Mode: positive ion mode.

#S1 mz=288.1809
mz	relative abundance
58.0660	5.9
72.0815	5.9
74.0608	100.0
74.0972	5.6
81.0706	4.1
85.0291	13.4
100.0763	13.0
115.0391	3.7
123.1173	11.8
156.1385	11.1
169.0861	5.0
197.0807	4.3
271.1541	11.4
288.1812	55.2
Ion formula C14H26NO5+; adduct and structure open. It comes off at 0.8 min.
Annotated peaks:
- 58.0660 = C3H8N+
- 72.0815 = C4H10N+
- 74.0608 = C3H8NO+
- 74.0972 = C4H12N+
- 81.0706 = C6H9+
- 85.0291 = C4H5O2+
- 100.0763 = C5H10NO+
- 123.1173 = C9H15+
- 156.1385 = C9H18NO+
- 169.0861 = C9H13O3+
- 271.1541 = C14H23O5+
- 288.1812 = C14H26NO5+ precursor

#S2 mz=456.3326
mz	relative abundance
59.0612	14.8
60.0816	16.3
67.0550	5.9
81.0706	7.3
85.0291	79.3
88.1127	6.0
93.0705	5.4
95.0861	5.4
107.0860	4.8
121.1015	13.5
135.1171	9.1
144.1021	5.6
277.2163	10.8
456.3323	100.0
Lipid: CAR 18:2;O2 (C25H45NO6, [M+H]+). It comes off at 0.8 min.
Annotated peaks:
- 60.0816 = C3H10N+
- 67.0550 = C5H7+
- 81.0706 = C6H9+
- 85.0291 = C4H5O2+
- 88.1127 = C5H14N+
- 93.0705 = C7H9+
- 95.0861 = C7H11+
- 107.0860 = C8H11+
- 121.1015 = C9H13+
- 135.1171 = C10H15+
- 144.1021 = C7H14NO2+
- 277.2163 = C18H29O2+
- 456.3323 = C25H46NO6+ precursor

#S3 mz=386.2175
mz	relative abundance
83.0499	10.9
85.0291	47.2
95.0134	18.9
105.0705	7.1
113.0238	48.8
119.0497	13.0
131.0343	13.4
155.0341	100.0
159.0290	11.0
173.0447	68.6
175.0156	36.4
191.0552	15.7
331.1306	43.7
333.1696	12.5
Likely formula C19H28O7 ([M+NH4]+, ion C19H32NO7+). Likely class: Organooxygen compounds. It comes off at 0.8 min.
Annotated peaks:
- 83.0499 = C5H7O+
- 85.0291 = C4H5O2+
- 95.0134 = C5H3O2+
- 105.0705 = C8H9+
- 113.0238 = C5H5O3+
- 119.0497 = C8H7O+
- 131.0343 = C5H7O4+
- 155.0341 = C7H7O4+
- 159.0290 = C6H7O5+
- 173.0447 = C7H9O5+
- 191.0552 = C7H11O6+
- 333.1696 = C19H25O5+
Possible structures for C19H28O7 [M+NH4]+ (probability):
- COC(=O)C1OC(Oc2c(C(C)C)cccc2C(C)C)C(O)C(O)C1O (in silico) 0.19
- other 0.81

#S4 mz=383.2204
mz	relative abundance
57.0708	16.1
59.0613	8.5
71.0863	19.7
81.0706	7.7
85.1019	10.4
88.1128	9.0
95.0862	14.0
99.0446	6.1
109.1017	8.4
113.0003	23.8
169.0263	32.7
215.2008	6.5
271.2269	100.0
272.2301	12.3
Likely formula C17H35O7P ([M+H]+, ion C17H36O7P+). Likely class: Glycerophospholipids. It comes off at 1.0 min.
Annotated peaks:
- 57.0708 = C4H9+
- 71.0863 = C5H11+
- 81.0706 = C6H9+
- 85.1019 = C6H13+
- 95.0862 = C7H11+
- 99.0446 = C5H7O2+
- 109.1017 = C8H13+
- 113.0003 = CH6O4P+
- 169.0263 = C4H10O5P+
- 215.2008 = C13H27O2+
- 271.2269 = C16H31O3+
Possible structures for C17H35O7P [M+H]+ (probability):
- CCCCCCCCCCCCC(=O)OCC(O)COP(=O)(O)OC (in silico) 0.15
- other 0.85

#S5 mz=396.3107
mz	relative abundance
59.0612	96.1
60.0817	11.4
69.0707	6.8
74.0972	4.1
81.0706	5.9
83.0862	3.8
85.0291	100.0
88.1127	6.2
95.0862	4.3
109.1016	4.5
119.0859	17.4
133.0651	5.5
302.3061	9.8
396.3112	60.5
Fragments are those of a acylcarnitine. Mass fits CAR 16:2, C23H41NO4, as [M+H]+. It comes off at 1.1 min.
Annotated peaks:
- 60.0817 = C3H10N+
- 69.0707 = C5H9+
- 74.0972 = C4H12N+
- 81.0706 = C6H9+
- 85.0291 = C4H5O2+
- 88.1127 = C5H14N+
- 95.0862 = C7H11+
- 109.1016 = C8H13+
- 119.0859 = C9H11+
- 133.0651 = C9H9O+
- 396.3112 = C23H42NO4+ precursor

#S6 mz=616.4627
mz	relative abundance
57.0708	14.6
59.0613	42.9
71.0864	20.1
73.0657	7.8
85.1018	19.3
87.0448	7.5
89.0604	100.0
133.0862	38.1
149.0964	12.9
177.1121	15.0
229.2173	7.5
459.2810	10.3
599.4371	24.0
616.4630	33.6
Likely formula C30H62O11 ([M+NH4]+, ion C30H66NO11+). It comes off at 1.1 min.
Annotated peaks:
- 57.0708 = C4H9+
- 71.0864 = C5H11+
- 73.0657 = C4H9O+
- 85.1018 = C6H13+
- 87.0448 = C4H7O2+
- 89.0604 = C4H9O2+
- 133.0862 = C6H13O3+
- 149.0964 = C10H13O+
- 177.1121 = C8H17O4+
- 229.2173 = C14H29O2+
- 459.2810 = C20H43O11+
- 599.4371 = C30H63O11+
- 616.4630 = C30H66NO11+ precursor
Possible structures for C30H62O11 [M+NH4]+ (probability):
- CCCCCCCCCCOCCOCCOCCOCCOCCOCCOCCOCCOCCOCCO 0.46
- other 0.54

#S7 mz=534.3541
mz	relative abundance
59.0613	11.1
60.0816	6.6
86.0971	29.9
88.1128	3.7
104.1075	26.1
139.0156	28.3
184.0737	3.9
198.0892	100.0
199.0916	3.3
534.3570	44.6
Likely formula C27H53NO7P ([M]+, ion C27H53NO7P+). It comes off at 1.3 min.
Annotated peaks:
- 60.0816 = C3H10N+
- 86.0971 = C5H12N+
- 104.1075 = C5H14NO+
- 139.0156 = C3H8O4P+
- 198.0892 = C6H17NO4P+
- 534.3570 = C27H53NO7P+ precursor
Possible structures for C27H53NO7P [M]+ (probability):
- CCCCCC=CCC=CCCCCCCCC(=O)OCC(O)COP(=O)(OC)OCC[N+](C)(C)C (in silico) 0.16
- CCCCCC=CCC=CCCCCCCCC(=O)OC(CO)COP(=O)(OC)OCC[N+](C)(C)C (in silico) 0.04
- other 0.80

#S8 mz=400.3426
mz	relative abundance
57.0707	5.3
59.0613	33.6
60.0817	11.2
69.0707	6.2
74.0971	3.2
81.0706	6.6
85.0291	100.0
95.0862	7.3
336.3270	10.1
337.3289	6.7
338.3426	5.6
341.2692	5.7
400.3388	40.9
CAR 16:0, C23H45NO4, [M+H]+; acylcarnitine by its class-specific fragments. Branching and the place of the chain on the backbone are not determined. It comes off at 1.6 min.
Annotated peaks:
- 57.0707 = C4H9+
- 60.0817 = C3H10N+
- 69.0707 = C5H9+
- 81.0706 = C6H9+
- 85.0291 = C4H5O2+
- 95.0862 = C7H11+
- 336.3270 = C22H42NO+
- 338.3426 = C22H44NO+
- 341.2692 = C20H37O4+

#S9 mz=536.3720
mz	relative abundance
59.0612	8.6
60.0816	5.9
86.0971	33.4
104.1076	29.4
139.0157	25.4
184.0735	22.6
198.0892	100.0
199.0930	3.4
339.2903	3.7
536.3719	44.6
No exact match. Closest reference: LPC 18:1 ([M+H]+ 522.3554), shifted by +14.0157 (+CH2). Formula C27H54NO7P, [M+H]+. Probably one more CH2 (methylated form or homolog); the site is not known. The scaffold is a hypothesis. It comes off at 1.7 min.
Annotated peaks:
- 86.0971 = C5H12N+
- 104.1076 = C5H14NO+
- 139.0157 = C3H8O4P+
- 184.0735 = C5H15NO4P+
- 198.0892 = C6H17NO4P+
- 339.2903 = C21H39O3+
- 536.3719 = C27H55NO7P+ precursor

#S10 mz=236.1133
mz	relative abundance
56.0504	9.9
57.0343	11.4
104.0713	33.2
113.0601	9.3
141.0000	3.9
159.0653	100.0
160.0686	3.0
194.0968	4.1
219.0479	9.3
Ion formula C9H18NO6+; adduct and structure open. It comes off at 2.7 min.
Annotated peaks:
- 57.0343 = C3H5O+
- 113.0601 = C6H9O2+
- 159.0653 = C7H11O4+

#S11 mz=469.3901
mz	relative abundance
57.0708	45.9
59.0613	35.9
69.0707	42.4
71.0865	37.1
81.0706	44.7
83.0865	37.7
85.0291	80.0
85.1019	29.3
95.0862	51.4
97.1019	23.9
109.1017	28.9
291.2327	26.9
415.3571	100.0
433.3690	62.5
Formula only (level 4): C28H52O5, [M+H]+. It comes off at 3.1 min.
Annotated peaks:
- 57.0708 = C4H9+
- 69.0707 = C5H9+
- 71.0865 = C5H11+
- 81.0706 = C6H9+
- 83.0865 = C6H11+
- 85.0291 = C4H5O2+
- 85.1019 = C6H13+
- 95.0862 = C7H11+
- 97.1019 = C7H13+
- 109.1017 = C8H13+
- 415.3571 = C28H47O2+
- 433.3690 = C28H49O3+

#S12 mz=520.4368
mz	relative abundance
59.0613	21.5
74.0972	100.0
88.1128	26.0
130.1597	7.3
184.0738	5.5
Precursor ion composition C32H58NO4+; no structure assigned. It comes off at 3.5 min.

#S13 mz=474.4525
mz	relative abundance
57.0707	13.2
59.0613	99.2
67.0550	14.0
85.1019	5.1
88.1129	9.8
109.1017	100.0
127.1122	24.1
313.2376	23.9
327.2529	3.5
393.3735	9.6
Likely formula C28H56O4 ([M+NH4]+, ion C28H60NO4+). It comes off at 4.4 min.
Annotated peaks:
- 57.0707 = C4H9+
- 67.0550 = C5H7+
- 85.1019 = C6H13+
- 109.1017 = C8H13+
- 127.1122 = C8H15O+
- 393.3735 = C26H49O2+

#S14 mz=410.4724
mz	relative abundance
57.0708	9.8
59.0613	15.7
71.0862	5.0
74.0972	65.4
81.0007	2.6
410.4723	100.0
Precursor ion composition C28H60N+; no structure assigned. It comes off at 4.7 min.
Annotated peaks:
- 57.0708 = C4H9+
- 71.0862 = C5H11+
- 74.0972 = C4H12N+
- 410.4723 = C28H60N+ precursor

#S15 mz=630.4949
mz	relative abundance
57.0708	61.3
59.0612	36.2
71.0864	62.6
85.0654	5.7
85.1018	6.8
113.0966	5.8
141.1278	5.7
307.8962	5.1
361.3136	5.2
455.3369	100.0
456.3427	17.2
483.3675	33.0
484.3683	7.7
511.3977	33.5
Likely formula C35H64O8 ([M+NH4]+, ion C35H68NO8+). It comes off at 5.2 min.
Annotated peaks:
- 57.0708 = C4H9+
- 71.0864 = C5H11+
- 85.0654 = C5H9O+
- 85.1018 = C6H13+
- 113.0966 = C7H13O+
- 141.1278 = C9H17O+
- 455.3369 = C26H47O6+
Possible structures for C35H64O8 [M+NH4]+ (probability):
- CCCCCCCCC(=O)OCC(COC(=O)CCCC)(COC(=O)CCCCCC)COC(=O)CCCCCCCC (in silico) 0.17
- other 0.83

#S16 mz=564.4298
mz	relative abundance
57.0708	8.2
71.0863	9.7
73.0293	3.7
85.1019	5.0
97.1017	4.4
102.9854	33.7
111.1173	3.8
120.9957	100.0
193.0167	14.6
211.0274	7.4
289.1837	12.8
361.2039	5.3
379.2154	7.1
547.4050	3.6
Ion formula C30H62NO6S+; adduct and structure open. Likely class: Carboxylic acids and derivatives. It comes off at 6.0 min.
Annotated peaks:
- 57.0708 = C4H9+
- 71.0863 = C5H11+
- 85.1019 = C6H13+
- 97.1017 = C7H13+
- 102.9854 = C3H3O2S+
- 120.9957 = C3H5O3S+
- 289.1837 = C15H29O3S+
- 379.2154 = C18H35O6S+

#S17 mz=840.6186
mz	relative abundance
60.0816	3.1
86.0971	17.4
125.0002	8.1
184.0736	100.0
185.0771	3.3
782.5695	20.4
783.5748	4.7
Unassigned. It comes off at 6.9 min.

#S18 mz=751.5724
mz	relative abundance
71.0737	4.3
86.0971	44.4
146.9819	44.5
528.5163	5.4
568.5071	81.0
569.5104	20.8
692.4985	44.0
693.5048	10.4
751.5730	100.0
Ion formula C41H81N2NaO6P+; adduct and structure open. Likely class: Sphingolipids. It comes off at 7.0 min.
Annotated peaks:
- 86.0971 = C5H12N+
- 146.9819 = C2H5NaO4P+
- 568.5071 = C36H67NNaO2+
- 692.4985 = C38H72NNaO6P+
- 751.5730 = C41H81N2NaO6P+ precursor

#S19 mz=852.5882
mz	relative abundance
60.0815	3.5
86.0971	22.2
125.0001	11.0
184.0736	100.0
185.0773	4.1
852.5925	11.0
No confident match or formula. It comes off at 7.1 min.

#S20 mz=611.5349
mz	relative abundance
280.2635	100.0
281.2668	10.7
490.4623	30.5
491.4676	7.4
Not annotated. It comes off at 7.6 min.

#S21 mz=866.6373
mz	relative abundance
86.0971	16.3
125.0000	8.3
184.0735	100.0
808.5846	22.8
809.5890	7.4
No annotation. It comes off at 7.8 min.

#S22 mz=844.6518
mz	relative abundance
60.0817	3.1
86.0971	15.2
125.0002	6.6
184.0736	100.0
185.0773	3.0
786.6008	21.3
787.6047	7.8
Unknown. It comes off at 8.9 min.

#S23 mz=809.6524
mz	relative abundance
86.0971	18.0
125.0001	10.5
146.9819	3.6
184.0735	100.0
Lipid SM 42:4;O2 (C47H89N2O6P, [M+H]+); chains and positions are not fixed. This ion alone may not settle the call. It comes off at 9.0 min.
Annotated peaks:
- 86.0971 = C5H12N+
- 125.0001 = C2H6O4P+
- 184.0735 = C5H15NO4P+

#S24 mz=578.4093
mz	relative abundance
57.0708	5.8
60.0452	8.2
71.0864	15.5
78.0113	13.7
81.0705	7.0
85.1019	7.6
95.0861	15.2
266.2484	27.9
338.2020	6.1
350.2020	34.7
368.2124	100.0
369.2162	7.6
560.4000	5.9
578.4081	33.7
Ion C30H62NO5P2+; neutral C30H61NO5P2, RDBE 2; structure open. It comes off at 9.0 min.
Annotated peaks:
- 57.0708 = C4H9+
- 60.0452 = C2H6NO+
- 71.0864 = C5H11+
- 81.0705 = C6H9+
- 85.1019 = C6H13+
- 95.0861 = C7H11+
- 266.2484 = C17H32NO+
- 338.2020 = C15H34NO3P2+
- 350.2020 = C16H34NO3P2+
- 368.2124 = C16H36NO4P2+
- 560.4000 = C30H60NO4P2+
- 578.4081 = C30H62NO5P2+ precursor

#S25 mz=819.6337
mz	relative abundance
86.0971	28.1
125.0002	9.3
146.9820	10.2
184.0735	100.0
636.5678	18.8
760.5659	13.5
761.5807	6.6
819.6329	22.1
Ion formula C46H89N2NaO6P+; adduct and structure open. This ion alone may not settle the call. It comes off at 9.6 min.
Annotated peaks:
- 86.0971 = C5H12N+
- 146.9820 = C2H5NaO4P+
- 760.5659 = C43H80NNaO6P+
- 819.6329 = C46H89N2NaO6P+ precursor

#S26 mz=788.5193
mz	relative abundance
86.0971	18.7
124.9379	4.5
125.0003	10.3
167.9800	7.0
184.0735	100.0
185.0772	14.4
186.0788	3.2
Precursor ion composition C45H75NO8P+; no structure assigned. It comes off at 9.6 min.
Annotated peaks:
- 86.0971 = C5H12N+
- 125.0003 = C2H6O4P+
- 184.0735 = C5H15NO4P+

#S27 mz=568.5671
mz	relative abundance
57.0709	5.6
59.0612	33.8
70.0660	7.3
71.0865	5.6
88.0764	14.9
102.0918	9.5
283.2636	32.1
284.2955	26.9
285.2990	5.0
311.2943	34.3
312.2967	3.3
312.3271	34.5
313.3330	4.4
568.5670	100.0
Ion formula C36H74NO3+; adduct and structure open. It comes off at 9.9 min.
Annotated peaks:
- 57.0709 = C4H9+
- 71.0865 = C5H11+
- 283.2636 = C18H35O2+
- 284.2955 = C18H38NO+
- 311.2943 = C20H39O2+
- 312.3271 = C20H42NO+
- 568.5670 = C36H74NO3+ precursor

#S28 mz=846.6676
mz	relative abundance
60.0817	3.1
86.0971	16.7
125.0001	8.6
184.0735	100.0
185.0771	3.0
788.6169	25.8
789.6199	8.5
No confident match or formula. It comes off at 10.4 min.

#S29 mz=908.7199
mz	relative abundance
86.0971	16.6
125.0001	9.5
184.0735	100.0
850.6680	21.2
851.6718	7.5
No annotation. It comes off at 10.8 min.

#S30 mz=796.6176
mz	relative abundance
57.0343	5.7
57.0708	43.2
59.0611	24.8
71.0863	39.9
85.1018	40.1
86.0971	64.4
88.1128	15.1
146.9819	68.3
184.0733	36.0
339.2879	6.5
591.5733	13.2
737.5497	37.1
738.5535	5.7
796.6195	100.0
Lipid PC O-36:1 (C44H88NO7P, [M+Na]+); chains and positions are not fixed. This ion alone may not settle the call. It comes off at 10.8 min.
Annotated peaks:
- 57.0343 = C3H5O+
- 57.0708 = C4H9+
- 71.0863 = C5H11+
- 85.1018 = C6H13+
- 86.0971 = C5H12N+
- 88.1128 = C5H14N+
- 146.9819 = C2H5NaO4P+
- 339.2879 = C19H40NaO3+
- 737.5497 = C41H79NaO7P+
- 796.6195 = C44H88NNaO7P+ precursor

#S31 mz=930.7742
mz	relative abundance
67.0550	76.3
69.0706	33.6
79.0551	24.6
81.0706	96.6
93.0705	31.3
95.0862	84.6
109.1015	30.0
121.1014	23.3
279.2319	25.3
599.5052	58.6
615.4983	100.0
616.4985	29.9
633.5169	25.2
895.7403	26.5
Ion formula C57H104NO8+; adduct and structure open. Likely class: Glycerolipids. It comes off at 11.2 min.
Annotated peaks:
- 67.0550 = C5H7+
- 69.0706 = C5H9+
- 79.0551 = C6H7+
- 81.0706 = C6H9+
- 93.0705 = C7H9+
- 95.0862 = C7H11+
- 109.1015 = C8H13+
- 121.1014 = C9H13+
- 279.2319 = C18H31O2+
- 599.5052 = C39H67O4+
- 615.4983 = C39H67O5+
- 616.4985 = C38H66NO5+
- 895.7403 = C57H99O7+

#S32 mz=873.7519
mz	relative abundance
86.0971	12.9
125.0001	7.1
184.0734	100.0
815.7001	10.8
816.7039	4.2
Unknown. It comes off at 11.3 min.

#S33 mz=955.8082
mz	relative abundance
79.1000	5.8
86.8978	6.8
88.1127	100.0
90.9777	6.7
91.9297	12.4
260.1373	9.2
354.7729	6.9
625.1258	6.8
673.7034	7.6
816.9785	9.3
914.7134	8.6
Ion formula C59H107N2O7+; adduct and structure open. This ion alone may not settle the call. It comes off at 11.6 min.
Annotated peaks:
- 88.1127 = C5H14N+
- 673.7034 = C45H89N2O+

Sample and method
Organism: Homo sapiens
Study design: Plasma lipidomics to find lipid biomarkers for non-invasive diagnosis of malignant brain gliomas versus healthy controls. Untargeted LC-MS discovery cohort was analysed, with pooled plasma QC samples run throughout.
Extract: chloroform/methanol (2:1)
Material: plasma
Data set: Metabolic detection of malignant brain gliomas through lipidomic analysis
Keywords: Malignant brain gliomas, Lipidomics
